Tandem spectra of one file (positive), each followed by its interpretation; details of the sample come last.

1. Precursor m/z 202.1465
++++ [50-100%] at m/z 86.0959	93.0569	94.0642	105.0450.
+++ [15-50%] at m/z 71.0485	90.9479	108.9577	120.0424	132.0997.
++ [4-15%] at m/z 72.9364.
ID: Likely formula C10H19NO3 ([M+H]+, ion C10H20NO3+). Estimated probability 0.93. Observed at 3.2 min.
Fragment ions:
  71.0485 C4H7O+
  86.0959 C5H12N+
  93.0569 C6H7N+•
  94.0642 C6H8N+

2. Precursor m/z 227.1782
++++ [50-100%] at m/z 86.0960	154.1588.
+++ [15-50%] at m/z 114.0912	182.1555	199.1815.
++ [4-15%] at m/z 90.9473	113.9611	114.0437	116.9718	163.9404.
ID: Ion formula C12H23N2O2+; adduct and structure open. Likely class: Carboxylic acids and derivatives. Estimated probability 0.91. Observed at 3.7 min.
Fragment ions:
  86.0960 C5H12N+
  114.0912 C6H12NO+
  154.1588 C10H20N+ (C2H3NO2 lost)
  199.1815 C11H23N2O+ (CO lost)
Ranked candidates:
  12% Cyclo(L-leucyl-leucyl), CC(C)CC1NC(=O)C(CC(C)C)NC1=O as [M+H]+
  11% Cyclo-(Leu-Ile), CCC(C)C1N=C(O)C(CC(C)C)N=C1O as [M+H]+
  8% Leucylleucine, CC(C)CC(N)C(=O)NC(CC(C)C)C(=O)O as [M+H-H2O]+
  69% none of these

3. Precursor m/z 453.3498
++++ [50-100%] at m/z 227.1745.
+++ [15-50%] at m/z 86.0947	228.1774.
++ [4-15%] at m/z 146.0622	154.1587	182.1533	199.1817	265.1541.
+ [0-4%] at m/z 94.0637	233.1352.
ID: No annotation. Observed at 3.9 min.

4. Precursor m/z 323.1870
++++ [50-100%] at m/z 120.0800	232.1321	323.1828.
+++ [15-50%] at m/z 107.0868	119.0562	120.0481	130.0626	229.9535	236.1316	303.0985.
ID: Not annotated. Observed at 4.0 min.

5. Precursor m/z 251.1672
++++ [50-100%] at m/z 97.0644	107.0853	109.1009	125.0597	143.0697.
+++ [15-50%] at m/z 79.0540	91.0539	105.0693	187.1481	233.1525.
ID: Ion formula C15H23O3+; adduct and structure open. Estimated probability 1.00. Observed at 4.1 min.
Fragment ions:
  79.0540 C6H7+
  91.0539 C7H7+
  97.0644 C6H9O+
  105.0693 C8H9+
  107.0853 C8H11+
  109.1009 C8H13+
  125.0597 C7H9O2+
  143.0697 C7H11O3+
  187.1481 C14H19+ (CH2O2 + H2O lost)
  233.1525 C15H21O2+ (H2O lost)

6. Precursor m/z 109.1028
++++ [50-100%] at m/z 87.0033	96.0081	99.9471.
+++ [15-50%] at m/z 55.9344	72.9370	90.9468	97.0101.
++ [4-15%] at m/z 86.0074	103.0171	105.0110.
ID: No confident match or formula. Observed at 4.2 min.

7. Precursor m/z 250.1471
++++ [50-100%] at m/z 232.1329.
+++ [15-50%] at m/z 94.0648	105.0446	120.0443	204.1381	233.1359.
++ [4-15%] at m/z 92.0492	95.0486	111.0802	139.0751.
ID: Ion formula C14H20NO3+; adduct and structure open. Likely class: Benzene and substituted derivatives. Estimated probability 1.00. Observed at 4.2 min.
Fragment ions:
  92.0492 C6H6N+
  94.0648 C6H8N+
  95.0486 C6H7O+
  111.0802 C7H11O+
  120.0443 C7H6NO+
  139.0751 C8H11O2+
  204.1381 C13H18NO+ (CH2O2 lost)
  232.1329 C14H18NO2+ (H2O lost)

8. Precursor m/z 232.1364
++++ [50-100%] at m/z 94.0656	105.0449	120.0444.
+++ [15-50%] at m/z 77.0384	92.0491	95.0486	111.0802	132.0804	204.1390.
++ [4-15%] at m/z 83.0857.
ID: Ion formula C14H18NO2+; adduct and structure open. Estimated probability 1.00. Observed at 4.2 min.
Fragment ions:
  77.0384 C6H5+
  83.0857 C6H11+
  92.0491 C6H6N+
  94.0656 C6H8N+
  95.0486 C6H7O+
  111.0802 C7H11O+
  120.0444 C7H6NO+
  132.0804 C9H10N+
  204.1390 C13H18NO+ (CO lost)
Ranked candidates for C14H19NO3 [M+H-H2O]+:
  30% 8-anilino-8-oxooctanoic acid, O=C(O)CCCCCCC(=O)Nc1ccccc1
  70% none of these

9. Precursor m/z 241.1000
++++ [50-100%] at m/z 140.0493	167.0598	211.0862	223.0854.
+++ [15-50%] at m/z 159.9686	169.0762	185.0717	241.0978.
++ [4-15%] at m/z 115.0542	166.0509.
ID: Likely formula C14H12N2O2 ([M+H]+, ion C14H13N2O2+). Estimated probability 0.93. Observed at 4.8 min.
Fragment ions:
  115.0542 C9H7+
  140.0493 C10H6N+
  167.0598 C11H7N2+ (C3H6O2 lost)
  169.0762 C11H9N2+ (C3H4O2 lost)
  185.0717 C11H9N2O+ (C3H4O lost)
  211.0862 C13H11N2O+ (CH2O lost)
  223.0854 C14H11N2O+ (H2O lost)
  241.0978 precursor
Ranked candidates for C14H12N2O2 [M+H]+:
  19% 3-hydroxy-1-(9H-pyrido[3,4-b]indol-1-yl)propan-1-one, O=C(CCO)c1nccc2c1[nH]c1ccccc12 (in silico)
  81% none of these

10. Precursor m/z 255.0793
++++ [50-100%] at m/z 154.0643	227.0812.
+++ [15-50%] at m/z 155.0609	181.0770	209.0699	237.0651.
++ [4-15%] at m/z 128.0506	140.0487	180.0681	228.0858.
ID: Likely formula C14H10N2O3 ([M+H]+, ion C14H11N2O3+). Estimated probability 0.94. Observed at 5.3 min.
Fragment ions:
  140.0487 C10H6N+
  154.0643 C11H8N+
  155.0609 C10H7N2+
  209.0699 C13H9N2O+ (CH2O2 lost)
  227.0812 C13H11N2O2+ (CO lost)
  237.0651 C14H9N2O2+ (H2O lost)
Ranked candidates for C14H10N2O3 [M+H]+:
  9% 9H-Pyrido(3,4-b)indole-3-carboxylic acid, 1-acetyl-, CC(=O)c1nc(C(=O)O)cc2c1[nH]c1ccccc12
  8% O=C(O)c1cc2c([nH]c3ccccc32)c(C=CO)n1 (in silico)
  83% none of these

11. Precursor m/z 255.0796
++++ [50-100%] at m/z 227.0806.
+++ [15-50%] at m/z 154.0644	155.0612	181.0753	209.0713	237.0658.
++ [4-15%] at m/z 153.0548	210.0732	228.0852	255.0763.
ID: Likely formula C14H10N2O3 ([M+H]+, ion C14H11N2O3+). Estimated probability 0.95. Observed at 5.3 min.
Fragment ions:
  154.0644 C11H8N+
  181.0753 C12H9N2+ (C2H2O3 lost)
  209.0713 C13H9N2O+ (CH2O2 lost)
  227.0806 C13H11N2O2+ (CO lost)
  237.0658 C14H9N2O2+ (H2O lost)
  255.0763 precursor
Ranked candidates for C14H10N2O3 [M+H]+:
  9% 9H-Pyrido(3,4-b)indole-3-carboxylic acid, 1-acetyl-, CC(=O)c1nc(C(=O)O)cc2c1[nH]c1ccccc12
  8% O=C(O)c1cc2c([nH]c3ccccc32)c(C=CO)n1 (in silico)
  83% none of these

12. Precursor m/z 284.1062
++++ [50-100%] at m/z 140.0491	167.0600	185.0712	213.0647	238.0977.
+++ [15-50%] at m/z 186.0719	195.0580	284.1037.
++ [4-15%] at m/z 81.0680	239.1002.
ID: Likely formula C15H13N3O3 ([M+H]+, ion C15H14N3O3+). Estimated probability 0.92. Observed at 5.5 min.
Fragment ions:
  140.0491 C10H6N+
  167.0600 C11H7N2+
  185.0712 C11H9N2O+ (C4H5NO2 lost)
  213.0647 C12H9N2O2+ (C3H5NO lost)
  238.0977 C14H12N3O+ (CH2O2 lost)
  284.1037 precursor
Ranked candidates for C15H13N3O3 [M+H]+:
  51% 2-(9H-pyrido[3,4-b]indole-3-carbonylamino)propanoic acid, CC(NC(=O)c1cc2c(cn1)[nH]c1ccccc12)C(=O)O
  8% CC(NC(=O)c1nccc2c1[nH]c1ccccc12)C(=O)O (in silico)
  41% none of these

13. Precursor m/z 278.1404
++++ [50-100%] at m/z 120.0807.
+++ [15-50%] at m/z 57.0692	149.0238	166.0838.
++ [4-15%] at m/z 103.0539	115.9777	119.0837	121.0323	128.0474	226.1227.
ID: Likely formula C15H19NO4 ([M+H]+, ion C15H20NO4+). Likely class: Carboxylic acids and derivatives. Estimated probability 0.91. Observed at 5.7 min.
Fragment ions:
  57.0692 C4H9+
  103.0539 C8H7+
  120.0807 C8H10N+
  149.0238 C8H5O3+

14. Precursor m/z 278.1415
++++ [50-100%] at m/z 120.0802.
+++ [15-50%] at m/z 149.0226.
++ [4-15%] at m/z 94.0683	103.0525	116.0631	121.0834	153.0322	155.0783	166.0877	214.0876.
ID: Likely formula C15H19NO4 ([M+H]+, ion C15H20NO4+). Likely class: Carboxylic acids and derivatives. Estimated probability 0.96. Observed at 5.7 min.
Fragment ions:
  120.0802 C8H10N+
  149.0226 C8H5O3+

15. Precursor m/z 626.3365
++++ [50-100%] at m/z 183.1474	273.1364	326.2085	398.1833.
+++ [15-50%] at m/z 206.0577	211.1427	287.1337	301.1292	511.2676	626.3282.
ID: Likely formula C31H43N7O7 ([M+H]+, ion C31H44N7O7+). Estimated probability 0.90. Observed at 5.7 min.
Fragment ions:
  211.1427 C11H19N2O2+
  273.1364 C19H17N2+
  287.1337 C11H19N4O5+
  398.1833 C20H24N5O4+
  626.3282 precursor

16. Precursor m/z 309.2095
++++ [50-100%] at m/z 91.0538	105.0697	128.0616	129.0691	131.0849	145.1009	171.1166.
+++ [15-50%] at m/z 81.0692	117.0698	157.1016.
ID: Tentative composition C18H29O4+. Estimated probability 0.63. Observed at 5.9 min.
Fragment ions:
  81.0692 C6H9+
  91.0538 C7H7+
  105.0697 C8H9+
  117.0698 C9H9+
  128.0616 C10H8+•
  129.0691 C10H9+
  131.0849 C10H11+
  145.1009 C11H13+
  157.1016 C12H13+

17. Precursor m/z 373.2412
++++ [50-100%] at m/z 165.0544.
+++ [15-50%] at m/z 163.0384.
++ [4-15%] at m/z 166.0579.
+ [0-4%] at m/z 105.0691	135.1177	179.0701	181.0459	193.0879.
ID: Likely formula C23H32O4 ([M+H]+, ion C23H33O4+). Likely class: Prenol lipids. Estimated probability 0.91. Observed at 7.3 min.
Fragment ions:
  163.0384 C9H7O3+
  165.0544 C9H9O3+
Ranked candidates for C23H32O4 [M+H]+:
  23% LL-Z1272.Episilon, CC(=CCc1c(O)cc(C)c(C=O)c1O)CCC1(C)C(C)CCC(=O)C1C
  17% Cc1cc(O)c2c(c1C=O)OC1(C2)C(C)CCC2C(C)(C)C(O)CCC21C
  5% CC1=C(Cc2c(O)cc(C)c(C=O)c2O)C2(C)CCC(O)C(C)(C)C2CC1
  55% none of these

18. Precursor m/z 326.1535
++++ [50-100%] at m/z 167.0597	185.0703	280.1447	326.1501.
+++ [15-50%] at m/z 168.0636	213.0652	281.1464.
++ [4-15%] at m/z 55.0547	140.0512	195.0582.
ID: Likely formula C18H19N3O3 ([M+H]+, ion C18H20N3O3+). Estimated probability 0.96. Observed at 7.4 min.
Fragment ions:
  55.0547 C4H7+
  167.0597 C11H7N2+
  185.0703 C11H9N2O+
  213.0652 C12H9N2O2+
  280.1447 C17H18N3O+ (CH2O2 lost)
  326.1501 precursor
Ranked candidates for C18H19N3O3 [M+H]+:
  12% CCC(C)C(NC(=O)c1cc2c(cn1)[nH]c1ccccc12)C(=O)O
  9% CCC(C)C(NC(=O)c1nccc2c1[nH]c1ccccc12)C(=O)O (in silico)
  5% CC(C)CC(NC(=O)c1cc2c(cn1)[nH]c1ccccc12)C(=O)O
  74% none of these

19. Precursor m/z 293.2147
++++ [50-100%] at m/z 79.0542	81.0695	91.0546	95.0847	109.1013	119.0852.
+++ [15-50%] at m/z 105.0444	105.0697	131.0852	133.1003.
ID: Ion formula C18H29O3+; adduct and structure open. Estimated probability 1.00. Observed at 7.6 min.
Fragment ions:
  79.0542 C6H7+
  81.0695 C6H9+
  91.0546 C7H7+
  95.0847 C7H11+
  105.0697 C8H9+
  109.1013 C8H13+
  119.0852 C9H11+
  131.0852 C10H11+
  133.1003 C10H13+

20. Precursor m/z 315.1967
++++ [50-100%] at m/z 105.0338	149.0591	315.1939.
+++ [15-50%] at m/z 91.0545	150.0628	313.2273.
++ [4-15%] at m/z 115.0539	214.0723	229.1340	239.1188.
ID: Ion formula C18H28NaO3+; adduct and structure open. This ion alone may not settle the call. Estimated probability 0.98. Observed at 7.6 min.
Fragment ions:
  91.0545 C7H7+
  105.0338 C7H5O+
  115.0539 C9H7+
  149.0591 C9H9O2+
  315.1939 precursor

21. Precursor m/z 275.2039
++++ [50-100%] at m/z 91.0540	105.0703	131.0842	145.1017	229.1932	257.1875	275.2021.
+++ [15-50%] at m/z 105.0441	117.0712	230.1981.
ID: Ion formula C18H27O2+; adduct and structure open. Estimated probability 1.00. Observed at 8.8 min.
Fragment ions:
  91.0540 C7H7+
  105.0703 C8H9+
  131.0842 C10H11+
  145.1017 C11H13+
  229.1932 C17H25+ (CH2O2 lost)
  275.2021 precursor

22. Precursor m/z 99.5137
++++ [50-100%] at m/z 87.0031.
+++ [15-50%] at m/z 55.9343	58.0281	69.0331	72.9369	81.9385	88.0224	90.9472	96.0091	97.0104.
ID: Not annotated. Observed at 9.4 min.

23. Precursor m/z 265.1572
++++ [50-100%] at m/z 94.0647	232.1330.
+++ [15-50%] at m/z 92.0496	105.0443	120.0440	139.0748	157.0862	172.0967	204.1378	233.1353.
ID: Level 3: C14H20N2O3 | [M+H]+ | Vorinostat or isomer | C(CCCC(=O)Nc1ccccc1)CCC(O)=NO. Compound class: Benzenoids > Benzene and substituted derivatives. Observed at 9.8 min.
Fragment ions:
  92.0496 C6H6N+
  94.0647 C6H8N+
  120.0440 C7H6NO+
  139.0748 C8H11O2+
  157.0862 C8H13O3+
  172.0967 C8H14NO3+ (C6H7N lost)
  204.1378 C13H18NO+ (CH3NO2 lost)

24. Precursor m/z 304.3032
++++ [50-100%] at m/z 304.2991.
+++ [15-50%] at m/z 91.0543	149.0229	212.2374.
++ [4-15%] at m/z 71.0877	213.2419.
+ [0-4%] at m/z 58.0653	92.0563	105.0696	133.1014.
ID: Ion formula C21H38N+; adduct and structure open. Likely class: Benzene and substituted derivatives. Estimated probability 0.99. Observed at 9.9 min.
Fragment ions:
  58.0653 C3H8N+
  91.0543 C7H7+
  105.0696 C8H9+
  133.1014 C10H13+
  212.2374 C14H30N+ (C7H8 lost)
  304.2991 precursor

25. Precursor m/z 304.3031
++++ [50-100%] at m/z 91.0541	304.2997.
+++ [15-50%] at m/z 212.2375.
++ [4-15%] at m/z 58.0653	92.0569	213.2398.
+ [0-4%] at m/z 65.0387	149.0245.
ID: Benzododecinium, CCCCCCCCCCCC[N+](C)(C)Cc1ccccc1 or a close isomer (C21H38N, [M]+). Estimated probability 0.94. Observed at 10.0 min.
Fragment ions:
  58.0653 C3H8N+
  91.0541 C7H7+
  212.2375 C14H30N+ (C7H8 lost)
  304.2997 precursor
Ranked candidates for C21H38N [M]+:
  94% Benzododecinium, CCCCCCCCCCCC[N+](C)(C)Cc1ccccc1
  6% none of these

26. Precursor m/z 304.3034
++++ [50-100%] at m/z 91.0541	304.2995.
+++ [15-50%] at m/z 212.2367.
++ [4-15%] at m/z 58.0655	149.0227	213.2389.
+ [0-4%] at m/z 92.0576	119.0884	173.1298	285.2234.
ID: Benzododecinium, CCCCCCCCCCCC[N+](C)(C)Cc1ccccc1 or a close isomer (C21H38N, [M]+). Likely class: Benzene and substituted derivatives. Estimated probability 0.92. Observed at 10.1 min.
Fragment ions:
  58.0655 C3H8N+
  91.0541 C7H7+
  212.2367 C14H30N+ (C7H8 lost)
  304.2995 precursor
Ranked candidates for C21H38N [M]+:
  92% Benzododecinium, CCCCCCCCCCCC[N+](C)(C)Cc1ccccc1
  8% none of these

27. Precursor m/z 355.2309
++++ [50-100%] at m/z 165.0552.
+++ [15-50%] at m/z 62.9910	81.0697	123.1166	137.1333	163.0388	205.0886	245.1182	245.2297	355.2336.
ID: Ion formula C23H31O3+; adduct and structure open. Estimated probability 0.94. Observed at 10.1 min.
Fragment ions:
  81.0697 C6H9+
  123.1166 C9H15+
  163.0388 C9H7O3+
  165.0552 C9H9O3+
  245.1182 C15H17O3+

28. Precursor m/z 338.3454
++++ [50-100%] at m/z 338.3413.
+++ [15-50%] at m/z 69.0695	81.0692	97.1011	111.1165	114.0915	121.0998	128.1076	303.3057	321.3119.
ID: Lipid FA 22:1 amide (C22H43NO, [M+H]+); chains and positions are not fixed. Estimated probability 0.93. Observed at 10.6 min.
Fragment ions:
  69.0695 C5H9+
  81.0692 C6H9+
  97.1011 C7H13+
  111.1165 C8H15+
  114.0915 C6H12NO+
  128.1076 C7H14NO+
  303.3057 C22H39+ (H2O + NH3 lost)
  338.3413 precursor

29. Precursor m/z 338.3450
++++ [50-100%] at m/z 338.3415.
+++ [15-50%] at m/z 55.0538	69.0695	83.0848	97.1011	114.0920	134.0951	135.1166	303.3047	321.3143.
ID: Likely formula C22H43NO ([M+H]+, ion C22H44NO+). Likely class: Fatty Acyls. Estimated probability 0.96. Observed at 10.9 min.
Fragment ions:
  55.0538 C4H7+
  69.0695 C5H9+
  83.0848 C6H11+
  97.1011 C7H13+
  114.0920 C6H12NO+
  135.1166 C10H15+
  303.3047 C22H39+ (H2O + NH3 lost)
  321.3143 C22H41O+ (NH3 lost)
  338.3415 precursor

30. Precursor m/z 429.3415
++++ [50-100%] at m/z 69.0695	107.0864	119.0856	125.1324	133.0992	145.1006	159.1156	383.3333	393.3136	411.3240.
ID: Ion formula C28H45O3+; adduct and structure open. Estimated probability 1.00. Observed at 10.9 min.
Fragment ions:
  69.0695 C5H9+
  107.0864 C8H11+
  119.0856 C9H11+
  125.1324 C9H17+
  145.1006 C11H13+
  159.1156 C12H15+
  393.3136 C28H41O+ (2 H2O lost)
  411.3240 C28H43O2+ (H2O lost)

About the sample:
Instrument: Xevo G2 Q-Tof
Study design: Saprobic Stachybotrys fungi isolated from semi-arid regions of Brazil were cultured with different additives, likely to induce spirolactam/spirolactone metabolites. Each treatment has a matching blank (medium) sample.
Run type: medium control
Treatment: SAHA (HDAC inhibitor)
Dataset: Stachybotrys at
MassIVE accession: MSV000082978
